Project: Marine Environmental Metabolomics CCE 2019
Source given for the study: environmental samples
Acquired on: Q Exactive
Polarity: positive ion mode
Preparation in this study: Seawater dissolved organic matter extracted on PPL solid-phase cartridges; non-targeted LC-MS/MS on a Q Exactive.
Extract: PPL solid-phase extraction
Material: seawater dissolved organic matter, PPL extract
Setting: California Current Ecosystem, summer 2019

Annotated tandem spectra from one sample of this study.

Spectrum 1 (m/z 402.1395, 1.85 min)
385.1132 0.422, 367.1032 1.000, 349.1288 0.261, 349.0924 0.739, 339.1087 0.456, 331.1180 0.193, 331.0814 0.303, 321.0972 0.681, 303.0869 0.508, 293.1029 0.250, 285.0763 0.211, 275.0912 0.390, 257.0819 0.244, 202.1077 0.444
Ion formula C17H24NO10+; adduct and structure open. (p = 1.00).
Peaks: 385.1132 = C17H21O10+ loss of NH3; 367.1032 = C17H19O9+ loss of H2O + NH3; 349.0924 = C17H17O8+ loss of 2 H2O + NH3; 339.1087 = C16H19O8+ loss of CH5NO2; 331.0814 = C17H15O7+ loss of H9NO3; 321.0972 = C16H17O7+ loss of CH7NO3; 303.0869 = C16H15O6+ loss of CH9NO4; 293.1029 = C15H17O6+; 285.0763 = C16H13O5+; 257.0819 = C15H13O4+; 202.1077 = C9H16NO4+

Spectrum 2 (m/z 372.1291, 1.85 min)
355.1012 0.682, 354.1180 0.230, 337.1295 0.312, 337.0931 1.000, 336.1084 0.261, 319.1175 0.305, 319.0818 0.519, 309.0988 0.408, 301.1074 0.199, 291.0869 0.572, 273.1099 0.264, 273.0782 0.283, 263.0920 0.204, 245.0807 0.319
Ion formula C16H22NO9+; adduct and structure open. (p = 1.00).
Peaks: 337.0931 = C16H17O8+ loss of H2O + NH3; 336.1084 = C16H18NO7+ loss of 2 H2O; 319.0818 = C16H15O7+ loss of 2 H2O + NH3; 309.0988 = C15H17O7+ loss of CH5NO2; 291.0869 = C15H15O6+ loss of CH7NO3; 263.0920 = C14H15O5+; 245.0807 = C14H13O4+

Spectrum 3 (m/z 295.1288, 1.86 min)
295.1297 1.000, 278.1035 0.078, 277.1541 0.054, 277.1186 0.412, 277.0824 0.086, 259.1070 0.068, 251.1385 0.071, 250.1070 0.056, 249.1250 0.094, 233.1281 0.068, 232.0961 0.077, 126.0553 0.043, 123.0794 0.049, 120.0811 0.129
Ion formula C14H19N2O5+; adduct and structure open. (p = 1.00).
Peaks: 295.1297 = precursor; 278.1035 = C14H16NO5+ loss of NH3; 277.1186 = C14H17N2O4+ loss of H2O; 249.1250 = C13H17N2O3+ loss of CH2O2; 126.0553 = C6H8NO2+; 120.0811 = C8H10N+

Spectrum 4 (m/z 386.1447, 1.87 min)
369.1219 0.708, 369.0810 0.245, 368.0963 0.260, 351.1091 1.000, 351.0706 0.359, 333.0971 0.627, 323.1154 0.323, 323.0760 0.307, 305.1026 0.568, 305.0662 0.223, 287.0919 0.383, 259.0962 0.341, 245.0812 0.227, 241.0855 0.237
C17H24NO9+; most likely C17H20O9 as [M+NH4]+. No structure assigned. (p = 0.94).
Peaks: 351.1091 = C17H19O8+ loss of H2O + NH3; 333.0971 = C17H17O7+ loss of 2 H2O + NH3; 305.1026 = C16H17O6+ loss of CH7NO3; 305.0662 = C15H13O7+ loss of C2H11NO2; 287.0919 = C16H15O5+ loss of CH9NO4; 245.0812 = C14H13O4+

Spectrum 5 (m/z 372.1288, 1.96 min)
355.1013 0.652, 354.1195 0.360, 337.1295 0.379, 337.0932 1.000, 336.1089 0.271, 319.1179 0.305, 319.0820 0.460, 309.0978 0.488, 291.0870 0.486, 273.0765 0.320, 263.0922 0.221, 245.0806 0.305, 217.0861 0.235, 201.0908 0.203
Ion formula C16H22NO9+; adduct and structure open. (p = 1.00).
Peaks: 354.1195 = C16H20NO8+ loss of H2O; 337.0932 = C16H17O8+ loss of H2O + NH3; 336.1089 = C16H18NO7+ loss of 2 H2O; 319.0820 = C16H15O7+ loss of 2 H2O + NH3; 309.0978 = C15H17O7+ loss of CH5NO2; 291.0870 = C15H15O6+ loss of CH7NO3; 273.0765 = C15H13O5+ loss of CH9NO4; 263.0922 = C14H15O5+; 217.0861 = C13H13O3+; 201.0908 = C13H13O2+

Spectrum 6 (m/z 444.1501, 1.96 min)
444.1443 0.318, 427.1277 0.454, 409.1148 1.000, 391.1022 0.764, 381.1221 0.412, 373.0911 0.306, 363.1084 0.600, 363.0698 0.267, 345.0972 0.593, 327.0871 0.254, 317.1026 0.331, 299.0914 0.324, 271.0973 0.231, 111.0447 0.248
C19H26NO11+; most likely C19H22O11 as [M+NH4]+. No structure assigned. (p = 0.97).
Peaks: 409.1148 = C19H21O10+ loss of H2O + NH3; 363.1084 = C18H19O8+ loss of CH7NO3; 345.0972 = C18H17O7+ loss of CH9NO4; 327.0871 = C18H15O6+; 317.1026 = C17H17O6+; 299.0914 = C17H15O5+; 271.0973 = C16H15O4+; 111.0447 = C6H7O2+

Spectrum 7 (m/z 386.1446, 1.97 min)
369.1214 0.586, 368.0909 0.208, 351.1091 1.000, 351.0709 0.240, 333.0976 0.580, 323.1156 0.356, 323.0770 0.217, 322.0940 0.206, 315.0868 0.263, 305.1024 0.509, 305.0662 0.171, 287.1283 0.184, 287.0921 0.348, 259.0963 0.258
Ion formula C17H24NO9+; adduct and structure open. (p = 1.00).
Peaks: 351.1091 = C17H19O8+ loss of H2O + NH3; 333.0976 = C17H17O7+ loss of 2 H2O + NH3; 323.0770 = C15H15O8+ loss of C2H9NO; 322.0940 = C15H16NO7+ loss of C2H8O2; 315.0868 = C17H15O6+ loss of H9NO3; 305.1024 = C16H17O6+ loss of CH7NO3; 305.0662 = C15H13O7+ loss of C2H11NO2; 287.0921 = C16H15O5+ loss of CH9NO4

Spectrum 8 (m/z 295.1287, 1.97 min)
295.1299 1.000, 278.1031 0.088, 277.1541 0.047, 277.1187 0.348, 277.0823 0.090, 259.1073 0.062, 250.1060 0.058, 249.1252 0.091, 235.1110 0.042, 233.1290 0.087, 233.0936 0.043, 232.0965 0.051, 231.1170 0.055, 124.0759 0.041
Ion formula C14H19N2O5+; adduct and structure open. (p = 1.00).
Peaks: 295.1299 = precursor; 278.1031 = C14H16NO5+ loss of NH3; 277.1187 = C14H17N2O4+ loss of H2O; 249.1252 = C13H17N2O3+ loss of CH2O2; 233.1290 = C13H17N2O2+ loss of CH2O3; 233.0936 = C12H13N2O3+ loss of C2H6O2; 124.0759 = C7H10NO+

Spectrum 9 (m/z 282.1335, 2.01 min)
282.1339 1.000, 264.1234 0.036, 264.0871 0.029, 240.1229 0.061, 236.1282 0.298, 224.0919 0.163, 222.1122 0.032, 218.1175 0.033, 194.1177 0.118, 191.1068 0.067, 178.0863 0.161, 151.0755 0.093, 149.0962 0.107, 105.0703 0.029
C14H20NO5+; most likely C14H19NO5 as [M+H]+. No structure assigned. Likely class: Carboxylic acids and derivatives. (p = 0.96).
Peaks: 282.1339 = precursor; 264.1234 = C14H18NO4+ loss of H2O; 240.1229 = C12H18NO4+ loss of C2H2O; 236.1282 = C13H18NO3+ loss of CH2O2; 224.0919 = C11H14NO4+ loss of C3H6O; 218.1175 = C13H16NO2+ loss of CH2O2 + H2O; 194.1177 = C11H16NO2+ loss of C3H4O3; 191.1068 = C12H15O2+ loss of C2H5NO3; 178.0863 = C10H12NO2+; 151.0755 = C9H11O2+; 149.0962 = C10H13O+; 105.0703 = C8H9+
Candidates for C14H19NO5 [M+H]+, with the chance of each: CC(=O)C=CC=C(C)C1CNC(C(=O)O)C1CC(=O)O (in silico), p=0.22; none of these, p=0.78

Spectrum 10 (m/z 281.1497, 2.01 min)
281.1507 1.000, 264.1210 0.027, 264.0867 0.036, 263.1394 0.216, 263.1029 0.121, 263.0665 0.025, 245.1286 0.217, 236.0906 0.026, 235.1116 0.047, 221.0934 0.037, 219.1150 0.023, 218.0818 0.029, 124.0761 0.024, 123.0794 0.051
Ion formula C14H21N2O4+; adduct and structure open. (p = 0.99).
Peaks: 281.1507 = precursor; 263.1394 = C14H19N2O3+ loss of H2O; 245.1286 = C14H17N2O2+ loss of 2 H2O; 221.0934 = C11H13N2O3+ loss of C3H8O; 218.0818 = C12H12NO3+ loss of C2H9NO; 124.0761 = C7H10NO+
Candidates for C14H20N2O4 [M+H]+, with the chance of each: NCCCC(NC(Cc1ccccc1)C(=O)O)C(=O)O, p=0.15; 2,5-bis(propylamino)terephthalic acid, CCCNc1cc(C(=O)O)c(NCCC)cc1C(=O)O, p=0.09; none of these, p=0.76

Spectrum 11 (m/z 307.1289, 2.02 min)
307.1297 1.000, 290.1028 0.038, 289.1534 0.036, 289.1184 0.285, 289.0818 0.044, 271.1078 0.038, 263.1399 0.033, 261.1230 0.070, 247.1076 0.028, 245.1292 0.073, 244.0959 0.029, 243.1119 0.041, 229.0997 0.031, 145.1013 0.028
Ion formula C15H19N2O5+; adduct and structure open. (p = 1.00).
Peaks: 307.1297 = precursor; 290.1028 = C15H16NO5+ loss of NH3; 289.1184 = C15H17N2O4+ loss of H2O; 271.1078 = C15H15N2O3+ loss of 2 H2O; 263.1399 = C14H19N2O3+ loss of CO2; 245.1292 = C14H17N2O2+ loss of CH2O3; 243.1119 = C11H17NO5+•

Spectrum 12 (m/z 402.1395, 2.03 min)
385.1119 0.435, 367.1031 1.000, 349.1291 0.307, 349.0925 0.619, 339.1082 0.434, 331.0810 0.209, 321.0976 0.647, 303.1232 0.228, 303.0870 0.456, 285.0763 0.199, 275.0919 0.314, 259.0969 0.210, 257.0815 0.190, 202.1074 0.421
Ion formula C17H24NO10+; adduct and structure open. (p = 1.00).
Peaks: 367.1031 = C17H19O9+ loss of H2O + NH3; 349.0925 = C17H17O8+ loss of 2 H2O + NH3; 339.1082 = C16H19O8+ loss of CH5NO2; 321.0976 = C16H17O7+ loss of CH7NO3; 303.0870 = C16H15O6+ loss of CH9NO4; 285.0763 = C16H13O5+; 275.0919 = C15H15O5+; 259.0969 = C15H15O4+; 257.0815 = C15H13O4+; 202.1074 = C9H16NO4+

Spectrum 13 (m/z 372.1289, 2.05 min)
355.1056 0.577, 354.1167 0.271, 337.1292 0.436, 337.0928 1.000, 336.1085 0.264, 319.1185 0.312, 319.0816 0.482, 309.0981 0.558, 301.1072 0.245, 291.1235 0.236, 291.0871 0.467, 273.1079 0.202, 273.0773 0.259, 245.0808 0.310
Ion formula C16H22NO9+; adduct and structure open. (p = 1.00).
Peaks: 337.0928 = C16H17O8+ loss of H2O + NH3; 336.1085 = C16H18NO7+ loss of 2 H2O; 319.0816 = C16H15O7+ loss of 2 H2O + NH3; 309.0981 = C15H17O7+ loss of CH5NO2; 291.0871 = C15H15O6+ loss of CH7NO3; 273.0773 = C15H13O5+ loss of CH9NO4; 245.0808 = C14H13O4+

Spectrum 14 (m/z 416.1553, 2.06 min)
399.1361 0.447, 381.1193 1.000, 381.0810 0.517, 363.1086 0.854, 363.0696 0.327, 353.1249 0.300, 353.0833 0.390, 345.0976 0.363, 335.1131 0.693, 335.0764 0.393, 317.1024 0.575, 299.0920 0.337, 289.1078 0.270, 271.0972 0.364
C18H26NO10+; most likely C18H22O10 as [M+NH4]+. No structure assigned. (p = 0.97).
Peaks: 381.1193 = C18H21O9+ loss of H2O + NH3; 363.1086 = C18H19O8+ loss of 2 H2O + NH3; 353.1249 = C17H21O8+ loss of CH5NO2; 345.0976 = C18H17O7+ loss of H9NO3; 335.1131 = C17H19O7+ loss of CH7NO3; 335.0764 = C16H15O8+ loss of C2H11NO2; 317.1024 = C17H17O6+ loss of CH9NO4; 299.0920 = C17H15O5+; 289.1078 = C16H17O5+; 271.0972 = C16H15O4+

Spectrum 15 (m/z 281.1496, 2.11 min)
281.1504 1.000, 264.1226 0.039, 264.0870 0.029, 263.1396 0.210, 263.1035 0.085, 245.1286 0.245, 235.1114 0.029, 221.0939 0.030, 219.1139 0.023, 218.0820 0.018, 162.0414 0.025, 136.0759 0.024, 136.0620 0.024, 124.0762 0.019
Ion formula C14H21N2O4+; adduct and structure open. (p = 0.99).
Peaks: 281.1504 = precursor; 263.1396 = C14H19N2O3+ loss of H2O; 245.1286 = C14H17N2O2+ loss of 2 H2O; 219.1139 = C12H15N2O2+ loss of C2H6O2; 218.0820 = C12H12NO3+ loss of C2H9NO; 136.0759 = C8H10NO+; 124.0762 = C7H10NO+
Candidates for C14H20N2O4 [M+H]+, with the chance of each: NCCCC(NC(Cc1ccccc1)C(=O)O)C(=O)O, p=0.15; 2,5-bis(propylamino)terephthalic acid, CCCNc1cc(C(=O)O)c(NCCC)cc1C(=O)O, p=0.09; none of these, p=0.76

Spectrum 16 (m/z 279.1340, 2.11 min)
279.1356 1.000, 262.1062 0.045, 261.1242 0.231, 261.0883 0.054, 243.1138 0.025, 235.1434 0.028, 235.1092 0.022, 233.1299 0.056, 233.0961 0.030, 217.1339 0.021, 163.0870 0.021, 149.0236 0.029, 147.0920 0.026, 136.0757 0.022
Ion formula C14H19N2O4+; adduct and structure open. (p = 0.95).
Peaks: 279.1356 = precursor; 261.1242 = C14H17N2O3+ loss of H2O; 243.1138 = C14H15N2O2+ loss of 2 H2O; 235.1092 = C12H15N2O3+ loss of C2H4O; 233.1299 = C13H17N2O2+ loss of CH2O2; 217.1339 = C13H17N2O+ loss of CH2O3; 163.0870 = C9H11N2O+; 149.0236 = C8H5O3+; 147.0920 = C9H11N2+; 136.0757 = C8H10NO+

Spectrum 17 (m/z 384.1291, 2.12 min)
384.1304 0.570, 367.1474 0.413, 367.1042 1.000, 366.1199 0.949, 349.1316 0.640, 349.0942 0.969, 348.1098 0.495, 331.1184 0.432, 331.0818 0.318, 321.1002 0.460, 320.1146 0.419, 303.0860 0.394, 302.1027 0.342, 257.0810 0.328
Ion formula probably C17H22NO9+. (p = 0.85).
Peaks: 384.1304 = precursor; 367.1042 = C17H19O9+ loss of NH3; 366.1199 = C17H20NO8+ loss of H2O; 349.0942 = C17H17O8+ loss of H2O + NH3; 348.1098 = C17H18NO7+ loss of 2 H2O; 331.0818 = C17H15O7+ loss of 2 H2O + NH3; 320.1146 = C16H18NO6+ loss of CH2O2 + H2O; 302.1027 = C16H16NO5+ loss of CH6O4; 257.0810 = C15H13O4+

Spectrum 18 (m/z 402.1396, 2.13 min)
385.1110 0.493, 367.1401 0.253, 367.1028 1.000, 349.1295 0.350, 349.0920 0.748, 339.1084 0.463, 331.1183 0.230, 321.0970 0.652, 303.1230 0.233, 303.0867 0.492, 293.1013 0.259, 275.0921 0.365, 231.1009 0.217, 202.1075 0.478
Ion formula C17H24NO10+; adduct and structure open. (p = 0.99).
Peaks: 367.1028 = C17H19O9+ loss of H2O + NH3; 349.0920 = C17H17O8+ loss of 2 H2O + NH3; 339.1084 = C16H19O8+ loss of CH5NO2; 321.0970 = C16H17O7+ loss of CH7NO3; 303.0867 = C16H15O6+ loss of CH9NO4; 275.0921 = C15H15O5+; 202.1075 = C9H16NO4+

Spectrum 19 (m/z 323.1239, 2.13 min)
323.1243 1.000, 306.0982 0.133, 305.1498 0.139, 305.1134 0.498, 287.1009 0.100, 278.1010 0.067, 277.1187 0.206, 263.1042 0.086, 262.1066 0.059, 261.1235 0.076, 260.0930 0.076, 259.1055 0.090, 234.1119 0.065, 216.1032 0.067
Ion formula C15H19N2O6+; adduct and structure open. (p = 0.99).
Peaks: 323.1243 = precursor; 306.0982 = C15H16NO6+ loss of NH3; 305.1134 = C15H17N2O5+ loss of H2O; 277.1187 = C14H17N2O4+ loss of CH2O2; 263.1042 = C13H15N2O4+ loss of C2H4O2; 261.1235 = C14H17N2O3+ loss of CH2O3; 260.0930 = C14H14NO4+ loss of CH5NO2; 259.1055 = C11H17NO6+•; 216.1032 = C13H14NO2+

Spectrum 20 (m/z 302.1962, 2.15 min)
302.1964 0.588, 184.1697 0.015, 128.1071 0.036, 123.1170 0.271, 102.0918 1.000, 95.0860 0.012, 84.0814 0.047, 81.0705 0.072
C15H28NO5+; most likely C15H27NO5 as [M+H]+. No structure assigned. (p = 0.99).
Peaks: 302.1964 = precursor; 123.1170 = C9H15+; 102.0918 = C5H12NO+; 84.0814 = C5H10N+; 81.0705 = C6H9+
Candidates for C15H27NO5 [M+H]+, with the chance of each: CC1(C)CC(OC(=O)CCC(=O)O)CC(C)(C)N1CCO, p=0.56; CC1(C)CC(O)CC(C)(C)N1CCOC(=O)CCC(=O)O, p=0.05; CCON1C(C)(C)CC(OC(=O)CCC(=O)O)CC1(C)C, p=0.04; CC(O)N1C(C)(C)CC(OC(=O)CCC(=O)O)CC1(C)C, p=0.03; none of these, p=0.32

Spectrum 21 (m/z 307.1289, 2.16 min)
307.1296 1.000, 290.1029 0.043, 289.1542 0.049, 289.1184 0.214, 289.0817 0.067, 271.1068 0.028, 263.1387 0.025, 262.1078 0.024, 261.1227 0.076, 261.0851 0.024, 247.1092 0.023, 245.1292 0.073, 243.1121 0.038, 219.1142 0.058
Ion formula C15H19N2O5+; adduct and structure open. (p = 1.00).
Peaks: 307.1296 = precursor; 290.1029 = C15H16NO5+ loss of NH3; 289.1184 = C15H17N2O4+ loss of H2O; 262.1078 = C14H16NO4+ loss of CH3NO; 247.1092 = C13H15N2O3+ loss of C2H4O2; 245.1292 = C14H17N2O2+ loss of CH2O3; 219.1142 = C12H15N2O2+ loss of C3H4O3

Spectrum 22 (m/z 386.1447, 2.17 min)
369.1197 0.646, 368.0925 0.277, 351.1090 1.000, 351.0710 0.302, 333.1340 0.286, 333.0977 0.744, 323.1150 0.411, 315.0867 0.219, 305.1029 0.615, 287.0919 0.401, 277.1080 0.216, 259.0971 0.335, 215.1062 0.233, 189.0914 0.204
C17H24NO9+; most likely C17H20O9 as [M+NH4]+. No structure assigned. (p = 0.95).
Peaks: 369.1197 = C17H21O9+ loss of NH3; 351.1090 = C17H19O8+ loss of H2O + NH3; 333.0977 = C17H17O7+ loss of 2 H2O + NH3; 315.0867 = C17H15O6+ loss of H9NO3; 305.1029 = C16H17O6+ loss of CH7NO3; 287.0919 = C16H15O5+ loss of CH9NO4; 277.1080 = C15H17O5+; 259.0971 = C15H15O4+; 189.0914 = C12H13O2+

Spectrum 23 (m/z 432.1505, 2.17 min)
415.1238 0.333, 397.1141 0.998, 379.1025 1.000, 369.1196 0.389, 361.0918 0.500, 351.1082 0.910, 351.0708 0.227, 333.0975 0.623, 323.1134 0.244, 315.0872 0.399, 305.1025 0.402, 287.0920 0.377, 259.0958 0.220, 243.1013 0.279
C18H26NO11+; most likely C18H22O11 as [M+NH4]+. No structure assigned. (p = 0.96).
Peaks: 415.1238 = C18H23O11+ loss of NH3; 397.1141 = C18H21O10+ loss of H2O + NH3; 379.1025 = C18H19O9+ loss of 2 H2O + NH3; 369.1196 = C17H21O9+ loss of CH5NO2; 361.0918 = C18H17O8+ loss of H9NO3; 351.1082 = C17H19O8+ loss of CH7NO3; 333.0975 = C17H17O7+ loss of CH9NO4; 323.1134 = C16H19O7+; 315.0872 = C17H15O6+; 305.1025 = C16H17O6+; 287.0920 = C16H15O5+

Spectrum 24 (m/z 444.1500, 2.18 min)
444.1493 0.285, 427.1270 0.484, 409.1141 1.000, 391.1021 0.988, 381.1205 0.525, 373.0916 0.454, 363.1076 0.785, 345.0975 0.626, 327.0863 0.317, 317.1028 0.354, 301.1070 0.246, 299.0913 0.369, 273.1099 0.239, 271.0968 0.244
C19H26NO11+; most likely C19H22O11 as [M+NH4]+. No structure assigned. (p = 0.97).
Peaks: 444.1493 = precursor; 409.1141 = C19H21O10+ loss of H2O + NH3; 381.1205 = C18H21O9+ loss of CH5NO2; 363.1076 = C18H19O8+ loss of CH7NO3; 345.0975 = C18H17O7+ loss of CH9NO4; 317.1028 = C17H17O6+; 271.0968 = C16H15O4+

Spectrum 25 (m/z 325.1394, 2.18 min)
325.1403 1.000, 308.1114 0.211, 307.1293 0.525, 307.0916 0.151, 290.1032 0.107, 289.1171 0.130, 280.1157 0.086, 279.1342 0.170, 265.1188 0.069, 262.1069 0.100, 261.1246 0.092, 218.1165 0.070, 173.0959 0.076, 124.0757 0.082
Ion formula C15H21N2O6+; adduct and structure open. (p = 0.99).
Peaks: 325.1403 = precursor; 307.1293 = C15H19N2O5+ loss of H2O; 290.1032 = C15H16NO5+ loss of H2O + NH3; 279.1342 = C14H19N2O4+ loss of CH2O2; 265.1188 = C13H17N2O4+ loss of C2H4O2; 261.1246 = C14H17N2O3+ loss of CH2O2 + H2O; 173.0959 = C12H13O+; 124.0757 = C7H10NO+

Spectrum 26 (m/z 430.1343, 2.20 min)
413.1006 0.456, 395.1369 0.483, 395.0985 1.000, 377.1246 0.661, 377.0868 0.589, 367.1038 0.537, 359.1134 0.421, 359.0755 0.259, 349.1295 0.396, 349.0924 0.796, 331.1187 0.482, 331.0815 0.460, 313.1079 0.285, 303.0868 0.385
C18H24NO11+; most likely C18H20O11 as [M+NH4]+. No structure assigned. (p = 0.95).
Peaks: 395.0985 = C18H19O10+ loss of H2O + NH3; 377.0868 = C18H17O9+ loss of 2 H2O + NH3; 367.1038 = C17H19O9+ loss of CH5NO2; 349.0924 = C17H17O8+ loss of CH7NO3; 331.0815 = C17H15O7+ loss of CH9NO4; 303.0868 = C16H15O6+

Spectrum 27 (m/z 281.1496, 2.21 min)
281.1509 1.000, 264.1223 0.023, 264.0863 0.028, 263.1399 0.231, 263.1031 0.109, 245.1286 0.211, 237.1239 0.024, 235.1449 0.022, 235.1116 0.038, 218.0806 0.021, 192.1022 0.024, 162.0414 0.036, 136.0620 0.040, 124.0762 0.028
Ion formula C14H21N2O4+; adduct and structure open. (p = 0.97).
Peaks: 281.1509 = precursor; 263.1399 = C14H19N2O3+ loss of H2O; 245.1286 = C14H17N2O2+ loss of 2 H2O; 237.1239 = C12H17N2O3+ loss of C2H4O; 235.1449 = C13H19N2O2+ loss of CH2O2; 192.1022 = C11H14NO2+ loss of C3H7NO2; 124.0762 = C7H10NO+

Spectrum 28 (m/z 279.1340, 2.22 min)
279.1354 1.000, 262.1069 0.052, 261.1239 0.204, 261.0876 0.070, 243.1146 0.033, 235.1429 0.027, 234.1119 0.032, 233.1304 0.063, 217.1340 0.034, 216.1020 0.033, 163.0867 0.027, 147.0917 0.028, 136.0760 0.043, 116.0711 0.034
Ion formula C14H19N2O4+; adduct and structure open. (p = 0.95).
Peaks: 279.1354 = precursor; 261.1239 = C14H17N2O3+ loss of H2O; 243.1146 = C14H15N2O2+ loss of 2 H2O; 217.1340 = C13H17N2O+ loss of CH2O3; 216.1020 = C13H14NO2+ loss of CH5NO2; 163.0867 = C9H11N2O+; 147.0917 = C9H11N2+; 136.0760 = C8H10NO+; 116.0711 = C5H10NO2+

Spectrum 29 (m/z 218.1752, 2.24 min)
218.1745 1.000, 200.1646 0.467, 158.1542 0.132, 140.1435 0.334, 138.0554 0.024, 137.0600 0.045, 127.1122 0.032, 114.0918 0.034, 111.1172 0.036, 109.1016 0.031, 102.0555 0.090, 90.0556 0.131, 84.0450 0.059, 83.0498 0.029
C11H24NO3+; most likely C11H23NO3 as [M+H]+. No structure assigned. (p = 0.99).
Peaks: 218.1745 = precursor; 200.1646 = C11H22NO2+ loss of H2O; 158.1542 = C9H20NO+ loss of C2H4O2; 140.1435 = C9H18N+ loss of C2H6O3; 127.1122 = C8H15O+ loss of C3H9NO2; 114.0918 = C6H12NO+; 111.1172 = C8H15+; 109.1016 = C8H13+; 102.0555 = C4H8NO2+; 90.0556 = C3H8NO2+; 84.0450 = C4H6NO+; 83.0498 = C5H7O+

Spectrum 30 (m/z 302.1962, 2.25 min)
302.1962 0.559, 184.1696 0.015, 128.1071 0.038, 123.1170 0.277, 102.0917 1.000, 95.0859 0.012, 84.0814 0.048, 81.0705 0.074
C15H28NO5+; most likely C15H27NO5 as [M+H]+. No structure assigned. (p = 0.99).
Peaks: 302.1962 = precursor; 123.1170 = C9H15+; 102.0917 = C5H12NO+; 84.0814 = C5H10N+; 81.0705 = C6H9+
Candidates for C15H27NO5 [M+H]+, with the chance of each: CC1(C)CC(OC(=O)CCC(=O)O)CC(C)(C)N1CCO, p=0.56; CC1(C)CC(O)CC(C)(C)N1CCOC(=O)CCC(=O)O, p=0.05; CCON1C(C)(C)CC(OC(=O)CCC(=O)O)CC1(C)C, p=0.04; CC(O)N1C(C)(C)CC(OC(=O)CCC(=O)O)CC1(C)C, p=0.03; none of these, p=0.32

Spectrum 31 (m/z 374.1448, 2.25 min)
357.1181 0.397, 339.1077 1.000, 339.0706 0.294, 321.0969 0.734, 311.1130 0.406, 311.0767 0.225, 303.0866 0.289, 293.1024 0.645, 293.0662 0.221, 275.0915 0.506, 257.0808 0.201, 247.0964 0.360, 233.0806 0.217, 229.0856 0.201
C16H24NO9+; most likely C16H20O9 as [M+NH4]+. No structure assigned. (p = 0.99).
Peaks: 357.1181 = C16H21O9+ loss of NH3; 339.1077 = C16H19O8+ loss of H2O + NH3; 321.0969 = C16H17O7+ loss of 2 H2O + NH3; 311.1130 = C15H19O7+ loss of CH5NO2; 311.0767 = C14H15O8+ loss of C2H9NO; 303.0866 = C16H15O6+ loss of H9NO3; 293.1024 = C15H17O6+ loss of CH7NO3; 293.0662 = C14H13O7+ loss of C2H11NO2; 275.0915 = C15H15O5+ loss of CH9NO4; 257.0808 = C15H13O4+; 247.0964 = C14H15O4+

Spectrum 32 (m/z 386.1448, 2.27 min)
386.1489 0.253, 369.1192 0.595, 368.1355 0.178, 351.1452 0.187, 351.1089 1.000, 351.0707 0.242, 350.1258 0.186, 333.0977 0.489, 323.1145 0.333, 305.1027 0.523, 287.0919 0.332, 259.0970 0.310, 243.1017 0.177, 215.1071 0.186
Ion formula C17H24NO9+; adduct and structure open. (p = 1.00).
Peaks: 386.1489 = precursor; 369.1192 = C17H21O9+ loss of NH3; 368.1355 = C17H22NO8+ loss of H2O; 351.1089 = C17H19O8+ loss of H2O + NH3; 350.1258 = C17H20NO7+ loss of 2 H2O; 333.0977 = C17H17O7+ loss of 2 H2O + NH3; 323.1145 = C16H19O7+ loss of CH5NO2; 305.1027 = C16H17O6+ loss of CH7NO3; 287.0919 = C16H15O5+ loss of CH9NO4; 259.0970 = C15H15O4+; 243.1017 = C15H15O3+; 215.1071 = C14H15O2+

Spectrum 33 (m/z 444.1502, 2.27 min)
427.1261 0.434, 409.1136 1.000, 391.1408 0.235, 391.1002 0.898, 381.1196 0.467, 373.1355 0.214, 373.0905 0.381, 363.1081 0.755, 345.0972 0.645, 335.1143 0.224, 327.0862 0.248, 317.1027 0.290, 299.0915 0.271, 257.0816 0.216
C19H26NO11+; most likely C19H22O11 as [M+NH4]+. No structure assigned. (p = 0.97).
Peaks: 427.1261 = C19H23O11+ loss of NH3; 409.1136 = C19H21O10+ loss of H2O + NH3; 381.1196 = C18H21O9+ loss of CH5NO2; 363.1081 = C18H19O8+ loss of CH7NO3; 345.0972 = C18H17O7+ loss of CH9NO4; 335.1143 = C17H19O7+; 317.1027 = C17H17O6+; 299.0915 = C17H15O5+
